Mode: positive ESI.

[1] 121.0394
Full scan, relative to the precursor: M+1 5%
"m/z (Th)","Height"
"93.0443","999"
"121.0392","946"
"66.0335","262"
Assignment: Ion formula C6H5N2O+; adduct and structure open. Confidence 1.00. Observed at 169 s. CE 35.
Assigned peaks: 66.0335 C4H4N+ (loss of C2HNO) | 93.0443 C5H5N2+ (loss of CO) | 121.0392 precursor
Possible structures for C6H6N2O2 [M+H-H2O]+ (probability): 0.30 Urocanic acid, O=C(O)C=Cc1cnc[nH]1 | 0.70 none of these

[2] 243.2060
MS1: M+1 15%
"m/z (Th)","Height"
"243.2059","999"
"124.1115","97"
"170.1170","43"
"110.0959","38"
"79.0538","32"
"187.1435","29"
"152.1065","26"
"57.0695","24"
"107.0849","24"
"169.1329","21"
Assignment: Ion C13H27N2O2+, likely [M+H]+ of C13H26N2O2; structure open. Confidence 0.84. Observed at 172 s. CE 35.
Assigned peaks: 57.0695 C4H9+ | 79.0538 C6H7+ | 107.0849 C8H11+ | 110.0959 C7H12N+ | 124.1115 C8H14N+ | 169.1329 C9H17N2O+ (loss of C4H10O) | 170.1170 C9H16NO2+ (loss of C4H11N) | 187.1435 C9H19N2O2+ (loss of C4H8) | 243.2059 precursor

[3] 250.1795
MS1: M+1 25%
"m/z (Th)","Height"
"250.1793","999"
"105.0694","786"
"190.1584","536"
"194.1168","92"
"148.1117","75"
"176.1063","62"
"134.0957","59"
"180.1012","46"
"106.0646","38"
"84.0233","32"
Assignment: Ion C15H24NO2+, likely [M+H]+ of C15H23NO2; structure open. Confidence 0.99. Observed at 172 s. CE 35.
Assigned peaks: 105.0694 C8H9+ | 106.0646 C7H8N+ | 134.0957 C9H12N+ | 148.1117 C10H14N+ | 176.1063 C11H14NO+ (loss of C4H10O) | 180.1012 C10H14NO2+ (loss of C5H10) | 190.1584 C13H20N+ (loss of C2H4O2) | 194.1168 C11H16NO2+ (loss of C4H8) | 250.1793 precursor
Possible structures for C15H23NO2 [M+H]+ (probability): 0.18 methyl 4-methyl-2-(2-phenylethylamino)pentanoate, COC(=O)C(CC(C)C)NCCc1ccccc1 | 0.82 none of these

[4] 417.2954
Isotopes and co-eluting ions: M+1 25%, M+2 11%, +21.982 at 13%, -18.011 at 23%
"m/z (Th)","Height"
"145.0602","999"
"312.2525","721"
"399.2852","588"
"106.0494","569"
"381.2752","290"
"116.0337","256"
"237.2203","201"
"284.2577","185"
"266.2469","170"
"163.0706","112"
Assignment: Ion C21H41N2O6+, likely [M+H]+ of C21H40N2O6; structure open. Class: Carboxylic acids and derivatives. Confidence 0.96. Observed at 172 s. CE 35.
Assigned peaks: 106.0494 C3H8NO3+ | 116.0337 C4H6NO3+ | 145.0602 C5H9N2O3+ | 163.0706 C5H11N2O4+ | 237.2203 C16H29O+ | 266.2469 C17H32NO+ | 284.2577 C17H34NO2+ | 312.2525 C18H34NO3+
Possible structures for C21H40N2O6 [M+H]+ (probability): 0.15 CCCCCCCCCCCCCC(O)CC(=O)NCC(=O)NC(CO)C(=O)O (in silico) | 0.06 CC(C)CCCCCCCCCCC(O)CC(=O)NCC(=O)NC(CO)C(=O)O (in silico) | 0.79 none of these

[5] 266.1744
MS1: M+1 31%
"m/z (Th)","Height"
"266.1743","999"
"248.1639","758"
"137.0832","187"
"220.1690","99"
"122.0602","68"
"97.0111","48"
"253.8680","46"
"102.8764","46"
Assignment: Ion formula C15H24NO3+; adduct and structure open. Confidence 0.99. Observed at 173 s. CE 35.
Assigned peaks: 122.0602 C7H8NO+ | 137.0832 C8H11NO+• | 220.1690 C14H22NO+ (loss of CH2O2) | 248.1639 C15H22NO2+ (loss of H2O) | 266.1743 precursor

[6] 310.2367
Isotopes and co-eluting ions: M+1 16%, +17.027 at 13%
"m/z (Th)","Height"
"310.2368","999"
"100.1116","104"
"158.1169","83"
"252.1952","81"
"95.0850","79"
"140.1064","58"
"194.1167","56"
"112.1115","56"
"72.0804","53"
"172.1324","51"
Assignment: Tentative composition C18H32NO3+. Confidence 0.81. Observed at 174 s. CE 35.
Assigned peaks: 72.0804 C4H10N+ | 95.0850 C7H11+ | 100.1116 C6H14N+ | 112.1115 C7H14N+ | 140.1064 C8H14NO+ | 158.1169 C8H16NO2+ | 172.1324 C9H18NO2+ | 194.1167 C11H16NO2+ | 252.1952 C15H26NO2+ (loss of C3H6O) | 310.2368 precursor

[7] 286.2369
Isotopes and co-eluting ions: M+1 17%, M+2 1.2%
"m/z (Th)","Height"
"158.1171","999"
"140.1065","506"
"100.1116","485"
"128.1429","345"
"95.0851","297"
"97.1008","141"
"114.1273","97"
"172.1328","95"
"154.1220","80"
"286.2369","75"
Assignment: Ion C16H32NO3+, likely [M+H]+ of C16H31NO3; structure open. Confidence 0.72. Observed at 175 s. CE 35.
Assigned peaks: 95.0851 C7H11+ | 97.1008 C7H13+ | 100.1116 C6H14N+ | 114.1273 C7H16N+ | 128.1429 C8H18N+ | 140.1065 C8H14NO+ | 154.1220 C9H16NO+ | 158.1171 C8H16NO2+ | 172.1328 C9H18NO2+ | 286.2369 precursor

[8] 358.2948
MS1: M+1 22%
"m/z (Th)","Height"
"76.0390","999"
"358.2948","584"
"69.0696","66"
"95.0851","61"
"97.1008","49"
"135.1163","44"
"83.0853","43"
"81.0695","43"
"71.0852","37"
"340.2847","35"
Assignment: Tentative composition C20H40NO4+. Confidence 0.76. Observed at 175 s. CE 35.
Assigned peaks: 69.0696 C5H9+ | 76.0390 C2H6NO2+ | 81.0695 C6H9+ | 83.0853 C6H11+ | 95.0851 C7H11+ | 97.1008 C7H13+ | 135.1163 C10H15+ | 358.2948 precursor

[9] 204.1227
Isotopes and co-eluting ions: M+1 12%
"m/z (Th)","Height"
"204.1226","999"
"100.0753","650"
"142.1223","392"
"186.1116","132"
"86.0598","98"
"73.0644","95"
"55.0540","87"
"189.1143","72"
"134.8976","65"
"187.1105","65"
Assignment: Ion formula C9H18NO4+; adduct and structure open. Confidence 1.00. Observed at 175 s. CE 35.
Assigned peaks: 55.0540 C4H7+ | 73.0644 C4H9O+ | 86.0598 C4H8NO+ | 100.0753 C5H10NO+ | 142.1223 C8H16NO+ (loss of CH2O3) | 186.1116 C9H16NO3+ (loss of H2O) | 204.1226 precursor

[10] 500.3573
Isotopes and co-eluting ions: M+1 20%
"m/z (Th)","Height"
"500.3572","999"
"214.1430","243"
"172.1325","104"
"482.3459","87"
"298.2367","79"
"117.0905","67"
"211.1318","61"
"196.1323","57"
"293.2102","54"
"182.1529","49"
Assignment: Tentative composition C27H50NO7+. Confidence 0.86. Observed at 176 s. CE 35.
Assigned peaks: 117.0905 C6H13O2+ | 172.1325 C9H18NO2+ | 182.1529 C11H20NO+ | 196.1323 C11H18NO2+ | 211.1318 C12H19O3+ | 214.1430 C11H20NO3+ | 293.2102 C18H29O3+ | 298.2367 C17H32NO3+ | 482.3459 C27H48NO6+ (loss of H2O) | 500.3572 precursor

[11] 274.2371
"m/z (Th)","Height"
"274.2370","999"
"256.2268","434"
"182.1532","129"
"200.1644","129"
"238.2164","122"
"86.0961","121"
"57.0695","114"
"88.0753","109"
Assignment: Ion formula C15H32NO3+; adduct and structure open. Confidence 0.90. Observed at 177 s. CE 35.
Assigned peaks: 57.0695 C4H9+ | 86.0961 C5H12N+ | 88.0753 C4H10NO+ | 200.1644 C11H22NO2+ (loss of C4H10O) | 238.2164 C15H28NO+ (loss of 2 H2O) | 256.2268 C15H30NO2+ (loss of H2O) | 274.2370 precursor

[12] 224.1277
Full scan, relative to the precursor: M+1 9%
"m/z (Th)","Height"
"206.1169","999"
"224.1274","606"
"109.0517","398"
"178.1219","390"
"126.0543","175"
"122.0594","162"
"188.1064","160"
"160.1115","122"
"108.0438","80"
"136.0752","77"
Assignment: Ion formula C12H18NO3+; adduct and structure open. Confidence 1.00. Observed at 178 s. CE 35.
Assigned peaks: 108.0438 C6H6NO+ | 109.0517 C6H7NO+• | 122.0594 C7H8NO+ | 126.0543 C6H8NO2+ (loss of C6H10O) | 136.0752 C8H10NO+ (loss of C4H8O2) | 160.1115 C11H14N+ (loss of CH2O2 + H2O) | 178.1219 C11H16NO+ (loss of CH2O2) | 188.1064 C12H14NO+ (loss of 2 H2O) | 206.1169 C12H16NO2+ (loss of H2O) | 224.1274 precursor

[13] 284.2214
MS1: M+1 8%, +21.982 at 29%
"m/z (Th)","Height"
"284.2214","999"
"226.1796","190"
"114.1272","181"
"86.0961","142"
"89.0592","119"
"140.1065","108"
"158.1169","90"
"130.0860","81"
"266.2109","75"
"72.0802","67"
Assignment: Ion formula C16H30NO3+; adduct and structure open. Confidence 0.94. Observed at 178 s. CE 35.
Assigned peaks: 72.0802 C4H10N+ | 86.0961 C5H12N+ | 114.1272 C7H16N+ | 130.0860 C6H12NO2+ | 140.1065 C8H14NO+ | 158.1169 C8H16NO2+ | 226.1796 C13H24NO2+ (loss of C3H6O) | 266.2109 C16H28NO2+ (loss of H2O) | 284.2214 precursor

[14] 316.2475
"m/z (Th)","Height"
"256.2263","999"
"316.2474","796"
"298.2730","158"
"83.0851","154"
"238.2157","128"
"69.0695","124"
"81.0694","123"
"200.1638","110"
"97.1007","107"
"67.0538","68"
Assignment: Ion formula C17H34NO4+; adduct and structure open. Confidence 0.96. Observed at 178 s. CE 35.
Assigned peaks: 67.0538 C5H7+ | 69.0695 C5H9+ | 81.0694 C6H9+ | 83.0851 C6H11+ | 97.1007 C7H13+ | 200.1638 C11H22NO2+ | 238.2157 C15H28NO+ (loss of C2H6O3) | 256.2263 C15H30NO2+ (loss of C2H4O2) | 316.2474 precursor

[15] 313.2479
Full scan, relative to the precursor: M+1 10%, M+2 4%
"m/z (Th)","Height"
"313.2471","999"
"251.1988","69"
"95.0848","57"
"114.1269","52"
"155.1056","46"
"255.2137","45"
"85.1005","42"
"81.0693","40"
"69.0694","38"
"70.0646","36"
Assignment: Ion formula C17H33N2O3+; adduct and structure open. Confidence 0.96. Observed at 180 s. CE 35.
Assigned peaks: 69.0694 C5H9+ | 70.0646 C4H8N+ | 81.0693 C6H9+ | 85.1005 C6H13+ | 95.0848 C7H11+ | 114.1269 C7H16N+ | 155.1056 C9H15O2+ | 251.1988 C16H27O2+ (loss of CH6N2O) | 313.2471 precursor

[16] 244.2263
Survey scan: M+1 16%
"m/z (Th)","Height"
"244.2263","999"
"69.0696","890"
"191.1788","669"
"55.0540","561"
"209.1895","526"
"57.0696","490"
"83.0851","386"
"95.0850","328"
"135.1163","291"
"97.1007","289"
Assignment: Ion formula C14H30NO2+; adduct and structure open. Class: Fatty Acyls. Confidence 1.00. Observed at 180 s. CE 35.
Assigned peaks: 55.0540 C4H7+ | 57.0696 C4H9+ | 69.0696 C5H9+ | 83.0851 C6H11+ | 95.0850 C7H11+ | 97.1007 C7H13+ | 191.1788 C14H23+ (loss of 2 H2O + NH3) | 209.1895 C14H25O+ (loss of H2O + NH3) | 244.2263 precursor

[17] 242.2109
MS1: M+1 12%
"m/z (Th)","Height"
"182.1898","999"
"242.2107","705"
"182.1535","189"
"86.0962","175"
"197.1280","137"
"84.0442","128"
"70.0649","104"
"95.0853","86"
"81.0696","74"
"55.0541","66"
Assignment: Ion formula C14H28NO2+; adduct and structure open. Confidence 0.99. Observed at 181 s. CE 35.
Assigned peaks: 55.0541 C4H7+ | 70.0649 C4H8N+ | 81.0696 C6H9+ | 84.0442 C4H6NO+ | 86.0962 C5H12N+ | 95.0853 C7H11+ | 182.1535 C11H20NO+ (loss of C3H8O) | 182.1898 C12H24N+ (loss of C2H4O2) | 242.2107 precursor

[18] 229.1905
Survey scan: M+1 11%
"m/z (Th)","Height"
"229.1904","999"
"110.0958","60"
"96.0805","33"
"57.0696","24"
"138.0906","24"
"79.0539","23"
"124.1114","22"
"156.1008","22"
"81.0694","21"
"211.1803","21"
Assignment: Ion formula C12H25N2O2+; adduct and structure open. Confidence 0.90. Observed at 181 s. CE 35.
Assigned peaks: 57.0696 C4H9+ | 79.0539 C6H7+ | 81.0694 C6H9+ | 96.0805 C6H10N+ | 110.0958 C7H12N+ | 124.1114 C8H14N+ | 156.1008 C8H14NO2+ (loss of C4H11N) | 211.1803 C12H23N2O+ (loss of H2O) | 229.1904 precursor

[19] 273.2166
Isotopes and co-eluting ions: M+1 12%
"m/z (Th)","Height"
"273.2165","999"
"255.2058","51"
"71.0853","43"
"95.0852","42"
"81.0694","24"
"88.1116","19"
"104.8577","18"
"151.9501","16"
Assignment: Ion formula C14H29N2O3+; adduct and structure open. Confidence 0.98. Observed at 181 s. CE 35.
Assigned peaks: 71.0853 C5H11+ | 81.0694 C6H9+ | 88.1116 C5H14N+ | 95.0852 C7H11+ | 255.2058 C14H27N2O2+ (loss of H2O) | 273.2165 precursor

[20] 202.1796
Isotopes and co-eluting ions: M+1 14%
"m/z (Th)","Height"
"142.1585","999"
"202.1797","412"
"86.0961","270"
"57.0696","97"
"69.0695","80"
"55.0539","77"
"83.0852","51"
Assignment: Ion C11H24NO2+, likely [M+H]+ of C11H23NO2; structure open. Confidence 0.98. Observed at 181 s. CE 35.
Assigned peaks: 55.0539 C4H7+ | 57.0696 C4H9+ | 69.0695 C5H9+ | 83.0852 C6H11+ | 86.0961 C5H12N+ | 142.1585 C9H20N+ (loss of C2H4O2) | 202.1797 precursor

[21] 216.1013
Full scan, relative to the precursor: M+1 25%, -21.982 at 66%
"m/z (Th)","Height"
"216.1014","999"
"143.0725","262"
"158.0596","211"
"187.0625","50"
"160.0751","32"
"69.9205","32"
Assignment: Ion formula C13H14NO2+; adduct and structure open. Confidence 0.98. Observed at 182 s. CE 35.
Assigned peaks: 143.0725 C10H9N+• | 158.0596 C10H8NO+ (loss of C3H6O) | 160.0751 C10H10NO+ (loss of C3H4O) | 187.0625 C11H9NO2+• | 216.1014 precursor

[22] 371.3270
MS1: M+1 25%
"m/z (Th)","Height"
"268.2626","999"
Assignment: Ion formula C21H43N2O3+; adduct and structure open. Confidence 1.00. Observed at 184 s. CE 35.
Assigned peaks: 268.2626 C17H34NO+

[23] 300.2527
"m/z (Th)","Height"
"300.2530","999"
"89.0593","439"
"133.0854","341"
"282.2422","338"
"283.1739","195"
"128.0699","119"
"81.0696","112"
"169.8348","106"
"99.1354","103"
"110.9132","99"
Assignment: Ion formula C17H34NO3+; adduct and structure open. Confidence 0.92. Observed at 184 s. CE 35.
Assigned peaks: 81.0696 C6H9+ | 128.0699 C6H10NO2+ | 282.2422 C17H32NO2+ (loss of H2O) | 300.2530 precursor

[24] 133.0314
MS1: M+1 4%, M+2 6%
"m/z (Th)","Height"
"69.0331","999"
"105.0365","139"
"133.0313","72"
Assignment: Tentative composition C5H9O2S+. Confidence 0.81. Observed at 185 s. CE 35.
Assigned peaks: 69.0331 C4H5O+ (loss of CH4OS) | 105.0365 C4H9OS+ (loss of CO) | 133.0313 precursor

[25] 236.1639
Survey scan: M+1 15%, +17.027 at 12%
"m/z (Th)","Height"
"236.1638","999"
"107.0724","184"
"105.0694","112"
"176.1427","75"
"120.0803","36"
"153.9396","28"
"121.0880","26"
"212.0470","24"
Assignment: Ion C14H22NO2+, likely [M+H]+ of C14H21NO2; structure open. Confidence 0.86. Observed at 185 s. CE 35.
Assigned peaks: 105.0694 C8H9+ | 107.0724 C7H9N+• | 120.0803 C8H10N+ | 121.0880 C8H11N+• | 176.1427 C12H18N+ (loss of C2H4O2) | 236.1638 precursor

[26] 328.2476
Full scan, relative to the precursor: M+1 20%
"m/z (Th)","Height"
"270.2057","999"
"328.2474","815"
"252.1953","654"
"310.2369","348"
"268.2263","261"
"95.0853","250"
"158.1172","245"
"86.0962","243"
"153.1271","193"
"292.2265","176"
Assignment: Ion formula C18H34NO4+; adduct and structure open. Confidence 0.99. Observed at 186 s. CE 35.
Assigned peaks: 86.0962 C5H12N+ | 95.0853 C7H11+ | 153.1271 C10H17O+ | 158.1172 C8H16NO2+ | 252.1953 C15H26NO2+ (loss of C3H8O2) | 268.2263 C16H30NO2+ (loss of C2H4O2) | 270.2057 C15H28NO3+ (loss of C3H6O) | 292.2265 C18H30NO2+ (loss of 2 H2O) | 310.2369 C18H32NO3+ (loss of H2O) | 328.2474 precursor

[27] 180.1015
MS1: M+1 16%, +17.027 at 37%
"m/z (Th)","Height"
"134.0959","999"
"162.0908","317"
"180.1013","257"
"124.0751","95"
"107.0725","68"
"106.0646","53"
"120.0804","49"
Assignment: Ion C10H14NO2+, likely [M+H]+ of C10H13NO2; structure open. Confidence 0.92. Observed at 187 s. CE 35.
Assigned peaks: 106.0646 C7H8N+ (loss of C3H6O2) | 120.0804 C8H10N+ (loss of C2H4O2) | 124.0751 C7H10NO+ (loss of C3H4O) | 134.0959 C9H12N+ (loss of CH2O2) | 162.0908 C10H12NO+ (loss of H2O) | 180.1013 precursor
Possible structures for C10H13NO2 [M+H]+ (probability): 0.06 N-Methylphenylalanine, CNC(Cc1ccccc1)C(=O)O | 0.04 fusaric acid, CCCCc1ccc(C(=O)O)nc1 | 0.90 none of these

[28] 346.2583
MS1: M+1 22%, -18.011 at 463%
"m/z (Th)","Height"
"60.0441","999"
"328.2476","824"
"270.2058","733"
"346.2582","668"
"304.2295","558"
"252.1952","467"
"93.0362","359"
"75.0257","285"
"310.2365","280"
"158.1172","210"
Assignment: Ion C18H36NO5+, likely [M+H]+ of C18H35NO5; structure open. Confidence 0.71. Observed at 188 s. CE 35.
Assigned peaks: 60.0441 C2H6NO+ | 158.1172 C8H16NO2+ | 252.1952 C15H26NO2+ (loss of C3H10O3) | 270.2058 C15H28NO3+ (loss of C3H8O2) | 310.2365 C18H32NO3+ (loss of 2 H2O) | 328.2476 C18H34NO4+ (loss of H2O) | 346.2582 precursor

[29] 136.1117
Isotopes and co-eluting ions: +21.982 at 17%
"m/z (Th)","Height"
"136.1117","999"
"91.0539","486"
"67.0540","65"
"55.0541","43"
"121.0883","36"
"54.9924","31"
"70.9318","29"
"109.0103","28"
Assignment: Ion formula C9H14N+; adduct and structure open. Confidence 1.00. Observed at 188 s. CE 35.
Assigned peaks: 55.0541 C4H7+ (loss of C5H7N) | 67.0540 C5H7+ (loss of C4H7N) | 91.0539 C7H7+ (loss of C2H7N) | 136.1117 precursor

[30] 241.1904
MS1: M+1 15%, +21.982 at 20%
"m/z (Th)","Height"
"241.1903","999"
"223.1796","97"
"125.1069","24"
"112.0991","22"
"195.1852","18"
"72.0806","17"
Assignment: Ion formula C13H25N2O2+; adduct and structure open. Confidence 0.97. Observed at 189 s. CE 35.
Assigned peaks: 72.0806 C4H10N+ | 125.1069 C7H13N2+ | 195.1852 C12H23N2+ (loss of CH2O2) | 223.1796 C13H23N2O+ (loss of H2O) | 241.1903 precursor

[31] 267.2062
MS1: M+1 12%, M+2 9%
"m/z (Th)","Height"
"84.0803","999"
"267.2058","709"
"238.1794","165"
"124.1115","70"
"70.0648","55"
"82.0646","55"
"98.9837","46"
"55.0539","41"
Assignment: Ion C15H27N2O2+, likely [M+H]+ of C15H26N2O2; structure open. Confidence 0.85. Observed at 189 s. CE 35.
Assigned peaks: 55.0539 C4H7+ | 70.0648 C4H8N+ | 82.0646 C5H8N+ | 84.0803 C5H10N+ | 124.1115 C8H14N+ | 238.1794 C14H24NO2+ (loss of CH3N) | 267.2058 precursor

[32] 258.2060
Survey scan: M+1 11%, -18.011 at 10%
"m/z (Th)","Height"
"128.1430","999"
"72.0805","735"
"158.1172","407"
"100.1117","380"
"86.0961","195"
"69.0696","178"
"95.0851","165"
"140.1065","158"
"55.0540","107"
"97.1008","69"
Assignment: Tentative composition C14H28NO3+. Confidence 0.83. Observed at 190 s. CE 35.
Assigned peaks: 55.0540 C4H7+ | 69.0696 C5H9+ | 72.0805 C4H10N+ | 86.0961 C5H12N+ | 95.0851 C7H11+ | 97.1008 C7H13+ | 100.1117 C6H14N+ | 128.1430 C8H18N+ | 140.1065 C8H14NO+ | 158.1172 C8H16NO2+

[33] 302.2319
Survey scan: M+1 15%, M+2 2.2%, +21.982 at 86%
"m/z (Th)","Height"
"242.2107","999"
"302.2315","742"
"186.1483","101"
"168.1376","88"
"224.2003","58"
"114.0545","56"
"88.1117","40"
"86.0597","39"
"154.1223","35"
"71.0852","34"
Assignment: Ion C16H32NO4+, likely [M+H]+ of C16H31NO4; structure open. Confidence 0.99. Observed at 190 s. CE 35.
Assigned peaks: 114.0545 C5H8NO2+ | 168.1376 C10H18NO+ | 186.1483 C10H20NO2+ | 224.2003 C14H26NO+ (loss of C2H6O3) | 242.2107 C14H28NO2+ (loss of C2H4O2) | 302.2315 precursor

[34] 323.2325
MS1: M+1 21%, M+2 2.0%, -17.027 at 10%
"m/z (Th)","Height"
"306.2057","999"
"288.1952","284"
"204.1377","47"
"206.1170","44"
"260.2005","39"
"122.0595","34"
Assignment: Ion formula C18H31N2O3+; adduct and structure open. Confidence 0.99. Observed at 192 s. CE 35.
Assigned peaks: 204.1377 C13H18NO+ | 206.1170 C12H16NO2+ | 288.1952 C18H26NO2+ (loss of H2O + NH3) | 306.2057 C18H28NO3+ (loss of NH3)

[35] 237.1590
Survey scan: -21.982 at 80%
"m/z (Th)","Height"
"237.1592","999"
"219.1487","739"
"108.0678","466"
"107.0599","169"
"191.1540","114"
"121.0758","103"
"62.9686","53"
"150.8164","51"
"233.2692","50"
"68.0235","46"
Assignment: Ion C13H21N2O2+, likely [M+H]+ of C13H20N2O2; structure open. Confidence 0.99. Observed at 193 s. CE 35.
Assigned peaks: 107.0599 C6H7N2+ | 108.0678 C6H8N2+• | 121.0758 C7H9N2+ | 191.1540 C12H19N2+ (loss of CH2O2) | 219.1487 C13H19N2O+ (loss of H2O) | 237.1592 precursor

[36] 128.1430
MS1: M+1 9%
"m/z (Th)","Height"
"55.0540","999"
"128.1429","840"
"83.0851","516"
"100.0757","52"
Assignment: Ion formula C8H18N+; adduct and structure open. Class: Organonitrogen compounds. Confidence 1.00. Observed at 195 s. CE 35.
Assigned peaks: 55.0540 C4H7+ (loss of C4H11N) | 83.0851 C6H11+ (loss of C2H7N) | 128.1429 precursor

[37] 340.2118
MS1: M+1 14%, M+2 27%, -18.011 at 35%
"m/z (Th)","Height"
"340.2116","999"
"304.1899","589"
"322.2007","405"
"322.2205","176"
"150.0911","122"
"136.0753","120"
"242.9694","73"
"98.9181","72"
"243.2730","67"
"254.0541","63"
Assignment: Ion C18H30NO5+, likely [M+H]+ of C18H29NO5; structure open. Confidence 0.91. Observed at 195 s. CE 35.
Assigned peaks: 136.0753 C8H10NO+ | 150.0911 C9H12NO+ | 304.1899 C18H26NO3+ (loss of 2 H2O) | 322.2007 C18H28NO4+ (loss of H2O) | 340.2116 precursor

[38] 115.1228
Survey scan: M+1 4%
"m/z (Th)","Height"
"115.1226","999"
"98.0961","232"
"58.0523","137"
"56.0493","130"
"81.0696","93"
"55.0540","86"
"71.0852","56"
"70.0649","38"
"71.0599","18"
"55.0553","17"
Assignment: Ion C6H15N2+, likely [M+H]+ of C6H14N2; structure open. Class: Organonitrogen compounds. Confidence 0.98. Observed at 195 s. CE 35.
Assigned peaks: 55.0540 C4H7+ (loss of C2H8N2) | 56.0493 C3H6N+ (loss of C3H9N) | 70.0649 C4H8N+ (loss of C2H7N) | 71.0599 C3H7N2+ (loss of C3H8) | 71.0852 C5H11+ (loss of CH4N2) | 98.0961 C6H12N+ (loss of NH3) | 115.1226 precursor
Possible structures for C6H14N2 [M+H]+ (probability): 0.23 hexanimidamide, CCCCCC(=N)N | 0.05 4-methylpentanimidamide, CC(C)CCC(=N)N | 0.72 none of these

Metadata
Organism: Homo sapiens
MS platform: Obitrap ID-X Tribrid
Clinical group: deceased body donor
Time: 872 days post-mortem
Method: HILIC, positive ESI, metabolomics
Material: tibial bone
Decomposition stage: Skeletonised
Study: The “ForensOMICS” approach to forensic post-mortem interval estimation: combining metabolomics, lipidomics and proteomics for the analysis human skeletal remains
